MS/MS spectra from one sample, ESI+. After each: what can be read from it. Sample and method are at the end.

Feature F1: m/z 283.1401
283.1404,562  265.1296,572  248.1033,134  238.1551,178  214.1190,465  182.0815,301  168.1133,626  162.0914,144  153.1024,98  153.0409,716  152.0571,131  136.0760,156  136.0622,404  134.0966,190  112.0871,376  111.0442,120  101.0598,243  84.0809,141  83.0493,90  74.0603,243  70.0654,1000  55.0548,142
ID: Tentative composition C12H19N4O4+. It comes off at 0.4 min.
Peak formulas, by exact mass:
- m/z 283.1404 C12H19N4O4+ (precursor)
- m/z 265.1296 C12H17N4O3+ loss of H2O
- m/z 248.1033 C12H14N3O3+ loss of H2O + NH3
- m/z 214.1190 C9H16N3O3+ loss of C3H3NO
- m/z 182.0815 C9H12NO3+ loss of C3H7N3O
- m/z 168.1133 C8H14N3O+ loss of C4H5NO3
- m/z 162.0914 C10H12NO+ loss of C2H7N3O3
- m/z 153.1024 C8H13N2O+ loss of C4H6N2O3
- m/z 153.0409 C5H5N4O2+ loss of C7H14O2
- m/z 136.0760 C8H10NO+ loss of C4H9N3O3
- m/z 134.0966 C9H12N+ loss of C3H7N3O4
- m/z 112.0871 C5H10N3+ loss of C7H9NO4
- m/z 111.0442 C6H7O2+ loss of C6H12N4O2
- m/z 101.0598 C5H9O2+ loss of C7H10N4O2
- m/z 84.0809 C5H10N+ loss of C7H9N3O4
- m/z 83.0493 C5H7O+
- m/z 74.0603 C3H8NO+
- m/z 70.0654 C4H8N+
- m/z 55.0548 C4H7+

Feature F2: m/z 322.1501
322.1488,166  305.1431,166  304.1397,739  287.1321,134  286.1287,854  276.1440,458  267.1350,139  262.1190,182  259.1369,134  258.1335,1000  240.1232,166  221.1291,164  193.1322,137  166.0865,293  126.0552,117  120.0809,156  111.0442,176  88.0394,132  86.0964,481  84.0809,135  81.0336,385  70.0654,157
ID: C13H24NO8+; most likely C13H23NO8 as [M+H]+. No structure assigned. Likely class: Carboxylic acids and derivatives. It comes off at 0.6 min.
Peak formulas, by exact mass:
- m/z 322.1488 C13H24NO8+ (precursor)
- m/z 304.1397 C13H22NO7+ loss of H2O
- m/z 286.1287 C13H20NO6+ loss of 2 H2O
- m/z 276.1440 C12H22NO6+ loss of CH2O2
- m/z 258.1335 C12H20NO5+ loss of CH2O2 + H2O
- m/z 240.1232 C12H18NO4+ loss of CH6O4
- m/z 166.0865 C9H12NO2+ loss of C4H12O6
- m/z 126.0552 C6H8NO2+ loss of C7H16O6
- m/z 120.0809 C8H10N+
- m/z 111.0442 C6H7O2+
- m/z 88.0394 C3H6NO2+
- m/z 86.0964 C5H12N+
- m/z 84.0809 C5H10N+
- m/z 81.0336 C5H5O+
- m/z 70.0654 C4H8N+

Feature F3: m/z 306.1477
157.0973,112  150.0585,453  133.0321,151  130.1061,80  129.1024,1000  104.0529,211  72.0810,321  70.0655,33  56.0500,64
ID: Level 3: related to the [M+H]+ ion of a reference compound, CSCCC(NC(=O)C(N)C(C)C)C(=O)O, with +C2H3NO (+57.0215 Da). Formula C12H23N3O4S, [M+H]+. The formula is firmer than the structure. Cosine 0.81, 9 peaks. It comes off at 0.9 min.
Peak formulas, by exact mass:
- m/z 150.0585 C5H12NO2S+ loss of C7H12N2O2
- m/z 133.0321 C5H9O2S+ loss of C7H15N3O2
- m/z 129.1024 C6H13N2O+ loss of C6H11NO3S
- m/z 104.0529 C4H10NS+
- m/z 72.0810 C4H10N+
- m/z 70.0655 C4H8N+
- m/z 56.0500 C3H6N+

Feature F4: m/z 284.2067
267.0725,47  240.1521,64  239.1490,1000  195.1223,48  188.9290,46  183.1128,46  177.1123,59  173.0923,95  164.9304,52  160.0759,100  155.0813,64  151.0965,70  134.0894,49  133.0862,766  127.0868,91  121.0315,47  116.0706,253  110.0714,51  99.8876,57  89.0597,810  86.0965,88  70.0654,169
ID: Composition C12H30NO6+; not identified further. Likely class: Organooxygen compounds. It comes off at 1.0 min.
Peak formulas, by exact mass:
- m/z 239.1490 C10H23O6+ loss of C2H7N
- m/z 195.1223 C8H19O5+ loss of C4H11NO
- m/z 151.0965 C6H15O4+ loss of C6H15NO2
- m/z 133.0862 C6H13O3+ loss of C6H17NO3
- m/z 89.0597 C4H9O2+ loss of C8H21NO4

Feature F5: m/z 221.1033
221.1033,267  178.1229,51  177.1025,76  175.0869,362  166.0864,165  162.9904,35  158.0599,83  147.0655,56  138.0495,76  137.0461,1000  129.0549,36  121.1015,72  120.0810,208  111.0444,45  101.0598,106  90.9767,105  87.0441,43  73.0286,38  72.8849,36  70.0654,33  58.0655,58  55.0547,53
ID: C10H13N4O2+; most likely C10H12N4O2 as [M+H]+. No structure assigned. It comes off at 1.0 min.
Peak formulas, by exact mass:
- m/z 221.1033 C10H13N4O2+ (precursor)
- m/z 166.0864 C9H12NO2+ loss of CHN3
- m/z 137.0461 C5H5N4O+ loss of C5H8O
- m/z 120.0810 C8H10N+ loss of C2H3N3O2
- m/z 111.0444 C6H7O2+ loss of C4H6N4
- m/z 101.0598 C5H9O2+ loss of C5H4N4
- m/z 87.0441 C4H7O2+ loss of C6H6N4
- m/z 58.0655 C3H8N+ loss of C7H5N3O2
- m/z 55.0547 C4H7+ loss of C6H6N4O2

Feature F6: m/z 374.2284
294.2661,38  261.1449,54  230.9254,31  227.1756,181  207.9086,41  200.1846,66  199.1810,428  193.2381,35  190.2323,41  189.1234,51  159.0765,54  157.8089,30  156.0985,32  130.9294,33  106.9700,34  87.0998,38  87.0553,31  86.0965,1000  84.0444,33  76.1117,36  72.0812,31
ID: C17H32N3O6+; most likely C17H31N3O6 as [M+H]+. No structure assigned. It comes off at 1.2 min.
Candidates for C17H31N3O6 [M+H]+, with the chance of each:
- 6% Ile-Ile-Glu, CCC(C)C(N)C(=O)NC(C(=O)NC(CCC(=O)O)C(=O)O)C(C)CC
- 6% Leu-Leu-Glu, CC(C)CC(N)C(=O)NC(CC(C)C)C(=O)NC(CCC(=O)O)C(=O)O
- 5% Ile-Leu-Glu, CCC(C)C(N)C(=O)NC(CC(C)C)C(=O)NC(CCC(=O)O)C(=O)O
- 83% not listed
Peak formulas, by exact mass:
- m/z 261.1449 C11H21N2O5+ loss of C6H11NO
- m/z 227.1756 C12H23N2O2+ loss of C5H9NO4
- m/z 199.1810 C11H23N2O+ loss of C6H9NO5
- m/z 189.1234 C8H17N2O3+ loss of C9H15NO3
- m/z 159.0765 C6H11N2O3+
- m/z 86.0965 C5H12N+

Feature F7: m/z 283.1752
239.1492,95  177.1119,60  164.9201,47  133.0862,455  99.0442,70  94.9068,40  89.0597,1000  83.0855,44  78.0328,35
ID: Composition C12H27O7+; not identified further. Likely class: Organooxygen compounds. It comes off at 1.8 min.
Peak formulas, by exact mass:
- m/z 239.1492 C10H23O6+ loss of C2H4O
- m/z 177.1119 C8H17O4+ loss of C4H10O3
- m/z 133.0862 C6H13O3+ loss of C6H14O4
- m/z 99.0442 C5H7O2+ loss of C7H20O5
- m/z 89.0597 C4H9O2+ loss of C8H18O5
- m/z 83.0855 C6H11+

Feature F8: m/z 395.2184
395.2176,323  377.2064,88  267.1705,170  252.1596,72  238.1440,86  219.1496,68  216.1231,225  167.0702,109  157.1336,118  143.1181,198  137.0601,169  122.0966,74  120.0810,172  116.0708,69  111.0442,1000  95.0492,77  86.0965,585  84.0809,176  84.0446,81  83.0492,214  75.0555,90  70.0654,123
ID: C20H31N2O6+; most likely C20H30N2O6 as [M+H]+. No structure assigned. It comes off at 2.2 min.
Peak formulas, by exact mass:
- m/z 395.2176 C20H31N2O6+ (precursor)
- m/z 377.2064 C20H29N2O5+ loss of H2O
- m/z 267.1705 C14H23N2O3+ loss of C6H8O3
- m/z 252.1596 C14H22NO3+ loss of C6H9NO3
- m/z 238.1440 C13H20NO3+ loss of C7H11NO3
- m/z 219.1496 C13H19N2O+ loss of C7H12O5
- m/z 216.1231 C10H18NO4+ loss of C10H13NO2
- m/z 167.0702 C9H11O3+
- m/z 157.1336 C8H17N2O+
- m/z 143.1181 C7H15N2O+
- m/z 137.0601 C8H9O2+
- m/z 122.0966 C8H12N+
- m/z 120.0810 C8H10N+
- m/z 116.0708 C5H10NO2+
- m/z 111.0442 C6H7O2+
- m/z 95.0492 C6H7O+
- m/z 86.0965 C5H12N+
- m/z 84.0809 C5H10N+
- m/z 84.0446 C4H6NO+
- m/z 83.0492 C5H7O+
- m/z 75.0555 C2H7N2O+
- m/z 70.0654 C4H8N+

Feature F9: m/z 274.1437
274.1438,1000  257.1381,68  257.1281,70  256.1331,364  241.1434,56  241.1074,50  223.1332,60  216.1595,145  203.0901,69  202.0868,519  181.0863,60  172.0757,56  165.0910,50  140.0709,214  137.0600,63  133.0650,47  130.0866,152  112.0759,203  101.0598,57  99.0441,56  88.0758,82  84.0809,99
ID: Composition C16H20NO3+; not identified further. It comes off at 2.4 min.
Candidates, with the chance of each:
- 7% Edulinine, COc1c(CC(O)C(C)(C)O)c(=O)n(C)c2ccccc12 as [M+H-H2O]+
- 5% Orijanone, COc1c(CC(=O)C(C)C)c(=O)n(C)c2ccccc12 as [M+H]+
- 3% COc1c2c(nc3c(C)cccc13)OC(C(C)(C)O)C2 as [M+H]+ (in silico)
- 85% not listed
Peak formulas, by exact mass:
- m/z 274.1438 C16H20NO3+ (precursor)
- m/z 256.1331 C16H18NO2+ loss of H2O
- m/z 202.0868 C12H12NO2+ loss of C4H8O
- m/z 181.0863 C10H13O3+ loss of C6H7N
- m/z 172.0757 C11H10NO+ loss of C5H10O2
- m/z 165.0910 C10H13O2+ loss of C6H7NO
- m/z 140.0709 C7H10NO2+ loss of C9H10O
- m/z 137.0600 C8H9O2+ loss of C8H11NO
- m/z 133.0650 C9H9O+ loss of C7H11NO2
- m/z 130.0866 C6H12NO2+ loss of C10H8O
- m/z 112.0759 C6H10NO+ loss of C10H10O2
- m/z 101.0598 C5H9O2+ loss of C11H11NO
- m/z 99.0441 C5H7O2+ loss of C11H13NO
- m/z 88.0758 C4H10NO+ loss of C12H10O2
- m/z 84.0809 C5H10N+ loss of C11H10O3

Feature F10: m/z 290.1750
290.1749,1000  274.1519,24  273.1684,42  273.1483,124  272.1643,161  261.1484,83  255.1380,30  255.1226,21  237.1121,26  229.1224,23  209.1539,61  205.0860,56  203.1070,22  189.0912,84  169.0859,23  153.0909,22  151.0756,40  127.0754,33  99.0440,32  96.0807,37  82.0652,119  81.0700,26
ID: C17H23NO3, [M+H]+: C1CNCCC1CC1Cc2cc(OC)c(OC)cc2C1=O or an isomer (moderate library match). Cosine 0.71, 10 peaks. It comes off at 2.6 min.
Peak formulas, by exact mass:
- m/z 290.1749 C17H24NO3+ (precursor)
- m/z 273.1483 C17H21O3+ loss of NH3
- m/z 272.1643 C17H22NO2+ loss of H2O
- m/z 261.1484 C16H21O3+ loss of CH3N
- m/z 255.1380 C17H19O2+ loss of H2O + NH3
- m/z 229.1224 C15H17O2+ loss of C2H7NO
- m/z 205.0860 C12H13O3+ loss of C5H11N
- m/z 189.0912 C12H13O2+ loss of C5H11NO
- m/z 151.0756 C9H11O2+ loss of C8H13NO
- m/z 96.0807 C6H10N+ loss of C11H14O3
- m/z 82.0652 C5H8N+

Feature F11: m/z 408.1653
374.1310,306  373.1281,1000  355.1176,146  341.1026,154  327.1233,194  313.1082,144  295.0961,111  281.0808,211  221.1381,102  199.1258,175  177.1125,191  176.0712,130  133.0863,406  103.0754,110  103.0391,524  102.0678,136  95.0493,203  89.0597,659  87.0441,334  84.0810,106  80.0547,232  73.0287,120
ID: C20H26NO8+; most likely C20H22O8 as [M+NH4]+. No structure assigned. It comes off at 3.0 min.
Peak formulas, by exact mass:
- m/z 373.1281 C20H21O7+ loss of H2O + NH3
- m/z 355.1176 C20H19O6+ loss of 2 H2O + NH3
- m/z 341.1026 C19H17O6+ loss of CH9NO2
- m/z 327.1233 C19H19O5+ loss of CH7NO3
- m/z 313.1082 C18H17O5+ loss of C2H9NO3
- m/z 295.0961 C18H15O4+ loss of C2H11NO4
- m/z 281.0808 C17H13O4+ loss of C3H13NO4
- m/z 221.1381 C10H21O5+ loss of C10H5NO3
- m/z 177.1125 C8H17O4+
- m/z 176.0712 C10H10NO2+
- m/z 133.0863 C6H13O3+
- m/z 103.0754 C5H11O2+
- m/z 103.0391 C4H7O3+
- m/z 95.0493 C6H7O+
- m/z 89.0597 C4H9O2+
- m/z 87.0441 C4H7O2+
- m/z 73.0287 C3H5O2+

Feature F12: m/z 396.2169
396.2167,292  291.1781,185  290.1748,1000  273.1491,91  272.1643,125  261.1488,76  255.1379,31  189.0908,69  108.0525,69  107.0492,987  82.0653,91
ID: C24H30NO4+; most likely C24H29NO4 as [M+H]+. No structure assigned. It comes off at 3.1 min.
Peak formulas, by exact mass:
- m/z 396.2167 C24H30NO4+ (precursor)
- m/z 290.1748 C17H24NO3+ loss of C7H6O
- m/z 273.1491 C17H21O3+ loss of C7H9NO
- m/z 272.1643 C17H22NO2+ loss of C7H8O2
- m/z 261.1488 C16H21O3+ loss of C8H9NO
- m/z 189.0908 C12H13O2+
- m/z 107.0492 C7H7O+
- m/z 82.0653 C5H8N+

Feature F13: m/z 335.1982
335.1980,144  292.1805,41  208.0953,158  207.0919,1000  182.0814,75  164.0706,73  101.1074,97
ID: C19H23N6+; most likely C19H22N6 as [M+H]+. No structure assigned. Likely class: Benzene and substituted derivatives. It comes off at 3.1 min.
Candidates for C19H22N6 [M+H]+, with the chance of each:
- 29% CCCCC(N)=NCc1ccc(-c2ccccc2-c2nn[nH]n2)cc1
- 17% CN1CCN(Cc2ccc(-c3ccccc3-c3nn[nH]n3)cc2)CC1
- 54% not listed
Peak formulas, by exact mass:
- m/z 335.1980 C19H23N6+ (precursor)
- m/z 207.0919 C14H11N2+ loss of C5H12N4
- m/z 101.1074 C5H13N2+

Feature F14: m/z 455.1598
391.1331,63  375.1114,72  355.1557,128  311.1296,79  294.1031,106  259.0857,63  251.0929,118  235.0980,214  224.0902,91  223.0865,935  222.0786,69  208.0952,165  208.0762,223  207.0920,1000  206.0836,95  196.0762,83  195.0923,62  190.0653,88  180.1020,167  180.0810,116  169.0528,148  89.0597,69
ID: C22H24ClN6O3+; most likely C22H23ClN6O3 as [M+H]+. No structure assigned. Likely class: Azoles. It comes off at 3.2 min.
Peak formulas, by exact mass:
- m/z 375.1114 C20H16ClN6+ loss of C2H8O3
- m/z 355.1557 C22H19N4O+ loss of H5ClN2O2
- m/z 311.1296 C20H15N4+ loss of C2H9ClN2O3
- m/z 294.1031 C20H12N3+ loss of C2H12ClN3O3
- m/z 251.0929 C14H11N4O+
- m/z 235.0980 C14H11N4+
- m/z 223.0865 C14H11N2O+
- m/z 208.0762 C14H10NO+
- m/z 207.0920 C14H11N2+
- m/z 196.0762 C13H10NO+
- m/z 195.0923 C13H11N2+
- m/z 190.0653 C14H8N+
- m/z 180.0810 C13H10N+
- m/z 169.0528 C8H10ClN2+

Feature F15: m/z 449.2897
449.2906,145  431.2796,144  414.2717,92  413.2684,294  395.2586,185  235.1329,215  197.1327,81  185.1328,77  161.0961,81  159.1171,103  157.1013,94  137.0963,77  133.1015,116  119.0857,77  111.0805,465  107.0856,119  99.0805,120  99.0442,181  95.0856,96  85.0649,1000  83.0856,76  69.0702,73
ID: Composition C26H41O6+; not identified further. It comes off at 3.7 min.
Peak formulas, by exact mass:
- m/z 449.2906 C26H41O6+ (precursor)
- m/z 431.2796 C26H39O5+ loss of H2O
- m/z 413.2684 C26H37O4+ loss of 2 H2O
- m/z 395.2586 C26H35O3+ loss of 3 H2O
- m/z 235.1329 C14H19O3+
- m/z 197.1327 C15H17+
- m/z 185.1328 C14H17+
- m/z 161.0961 C11H13O+
- m/z 159.1171 C12H15+
- m/z 157.1013 C12H13+
- m/z 137.0963 C9H13O+
- m/z 133.1015 C10H13+
- m/z 119.0857 C9H11+
- m/z 111.0805 C7H11O+
- m/z 107.0856 C8H11+
- m/z 99.0805 C6H11O+
- m/z 99.0442 C5H7O2+
- m/z 95.0856 C7H11+
- m/z 85.0649 C5H9O+
- m/z 83.0856 C6H11+
- m/z 69.0702 C5H9+

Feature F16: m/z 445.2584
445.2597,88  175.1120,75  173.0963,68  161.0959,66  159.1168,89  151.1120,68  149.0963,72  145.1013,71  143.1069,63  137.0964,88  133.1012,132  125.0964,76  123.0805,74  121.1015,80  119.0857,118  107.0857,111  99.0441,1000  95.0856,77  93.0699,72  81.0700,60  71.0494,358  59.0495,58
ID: Composition C26H37O6+; not identified further. It comes off at 3.7 min.
Peak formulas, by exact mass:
- m/z 445.2597 C26H37O6+ (precursor)
- m/z 175.1120 C12H15O+
- m/z 173.0963 C12H13O+
- m/z 161.0959 C11H13O+
- m/z 159.1168 C12H15+
- m/z 151.1120 C10H15O+
- m/z 149.0963 C10H13O+
- m/z 145.1013 C11H13+
- m/z 143.1069 C8H15O2+
- m/z 137.0964 C9H13O+
- m/z 133.1012 C10H13+
- m/z 125.0964 C8H13O+
- m/z 123.0805 C8H11O+
- m/z 121.1015 C9H13+
- m/z 119.0857 C9H11+
- m/z 107.0857 C8H11+
- m/z 99.0441 C5H7O2+
- m/z 95.0856 C7H11+
- m/z 93.0699 C7H9+
- m/z 81.0700 C6H9+
- m/z 71.0494 C4H7O+
- m/z 59.0495 C3H7O+

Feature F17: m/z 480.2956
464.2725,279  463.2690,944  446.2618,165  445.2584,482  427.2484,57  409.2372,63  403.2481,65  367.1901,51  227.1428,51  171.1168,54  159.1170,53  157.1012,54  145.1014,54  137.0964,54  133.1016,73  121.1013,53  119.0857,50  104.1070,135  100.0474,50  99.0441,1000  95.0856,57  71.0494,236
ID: Composition C26H42NO7+; not identified further. It comes off at 3.7 min.
Peak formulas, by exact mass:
- m/z 463.2690 C26H39O7+ loss of NH3
- m/z 445.2584 C26H37O6+ loss of H2O + NH3
- m/z 427.2484 C26H35O5+ loss of 2 H2O + NH3
- m/z 409.2372 C26H33O4+ loss of H9NO3
- m/z 403.2481 C24H35O5+ loss of C2H7NO2
- m/z 367.1901 C23H27O4+ loss of C3H15NO3
- m/z 227.1428 C16H19O+
- m/z 171.1168 C13H15+
- m/z 159.1170 C12H15+
- m/z 157.1012 C12H13+
- m/z 145.1014 C11H13+
- m/z 137.0964 C9H13O+
- m/z 133.1016 C10H13+
- m/z 121.1013 C9H13+
- m/z 119.0857 C9H11+
- m/z 99.0441 C5H7O2+
- m/z 95.0856 C7H11+
- m/z 71.0494 C4H7O+

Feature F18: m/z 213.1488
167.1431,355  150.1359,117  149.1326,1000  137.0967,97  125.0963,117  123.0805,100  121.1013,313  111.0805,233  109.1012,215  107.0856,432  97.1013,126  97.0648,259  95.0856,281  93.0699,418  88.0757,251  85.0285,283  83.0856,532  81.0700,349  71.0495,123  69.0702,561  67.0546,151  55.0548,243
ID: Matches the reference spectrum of Dodecanedioic acid. Formula C12H22O4, ion [M+H-H2O]+, structure O=C(O)CCCCCCCCCCC(=O)O. In shorthand, FA 12:1;O2. The spectrum does not place double bonds or branches. It comes off at 4.0 min.
Peak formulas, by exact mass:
- m/z 167.1431 C11H19O+ loss of CH2O2
- m/z 149.1326 C11H17+ loss of CH2O2 + H2O
- m/z 125.0963 C8H13O+ loss of C4H8O2
- m/z 121.1013 C9H13+ loss of C3H8O3
- m/z 111.0805 C7H11O+ loss of C5H10O2
- m/z 109.1012 C8H13+ loss of C4H8O3
- m/z 107.0856 C8H11+ loss of C4H10O3
- m/z 97.1013 C7H13+ loss of C5H8O3
- m/z 97.0648 C6H9O+ loss of C6H12O2
- m/z 95.0856 C7H11+ loss of C5H10O3
- m/z 93.0699 C7H9+ loss of C5H12O3
- m/z 83.0856 C6H11+ loss of C6H10O3
- m/z 81.0700 C6H9+ loss of C6H12O3
- m/z 71.0495 C4H7O+ loss of C8H14O2
- m/z 69.0702 C5H9+ loss of C7H12O3
- m/z 67.0546 C5H7+ loss of C7H14O3
- m/z 55.0548 C4H7+ loss of C8H14O3

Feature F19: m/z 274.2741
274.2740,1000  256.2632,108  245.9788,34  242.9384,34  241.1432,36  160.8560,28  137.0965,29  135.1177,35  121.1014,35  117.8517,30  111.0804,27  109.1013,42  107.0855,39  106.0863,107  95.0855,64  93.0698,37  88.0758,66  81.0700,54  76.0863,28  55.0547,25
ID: Composition C16H36NO2+; not identified further. Likely class: Fatty Acyls. It comes off at 4.5 min.
Peak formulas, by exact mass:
- m/z 274.2740 C16H36NO2+ (precursor)
- m/z 256.2632 C16H34NO+ loss of H2O
- m/z 135.1177 C10H15+ loss of C6H21NO2
- m/z 121.1014 C9H13+ loss of C7H23NO2
- m/z 111.0804 C7H11O+ loss of C9H25NO
- m/z 109.1013 C8H13+ loss of C8H23NO2
- m/z 107.0855 C8H11+ loss of C8H25NO2
- m/z 95.0855 C7H11+ loss of C9H25NO2
- m/z 93.0698 C7H9+ loss of C9H27NO2
- m/z 81.0700 C6H9+ loss of C10H27NO2
- m/z 55.0547 C4H7+

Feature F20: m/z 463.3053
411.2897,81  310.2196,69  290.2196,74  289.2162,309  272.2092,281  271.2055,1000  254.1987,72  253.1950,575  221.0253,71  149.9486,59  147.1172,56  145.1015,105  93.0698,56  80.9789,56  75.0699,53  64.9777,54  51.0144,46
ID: C27H43O6+; most likely C27H42O6 as [M+H]+. No structure assigned. Likely class: Steroids and steroid derivatives. It comes off at 4.9 min.
Peak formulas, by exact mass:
- m/z 289.2162 C19H29O2+ loss of C8H14O4
- m/z 271.2055 C19H27O+ loss of C8H16O5
- m/z 253.1950 C19H25+
- m/z 147.1172 C11H15+
- m/z 145.1015 C11H13+
- m/z 93.0698 C7H9+

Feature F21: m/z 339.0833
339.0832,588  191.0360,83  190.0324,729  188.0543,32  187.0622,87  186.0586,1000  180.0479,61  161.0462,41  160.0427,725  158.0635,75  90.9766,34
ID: Tentative: Pyochelin Methyl Ester (C15H18N2O3S2, [M+H]+), COC(=O)C1CSC(C2CSC(c3ccccc3O)=N2)N1C, or a close isomer. (Carboxylic acids and derivatives). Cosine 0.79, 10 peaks. It comes off at 5.1 min.
Peak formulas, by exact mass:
- m/z 339.0832 C15H19N2O3S2+ (precursor)
- m/z 190.0324 C10H8NOS+ loss of C5H11NO2S
- m/z 186.0586 C8H12NO2S+ loss of C7H7NOS
- m/z 180.0479 C9H10NOS+ loss of C6H9NO2S
- m/z 160.0427 C6H10NO2S+ loss of C9H9NOS
- m/z 158.0635 C7H12NOS+ loss of C8H7NO2S

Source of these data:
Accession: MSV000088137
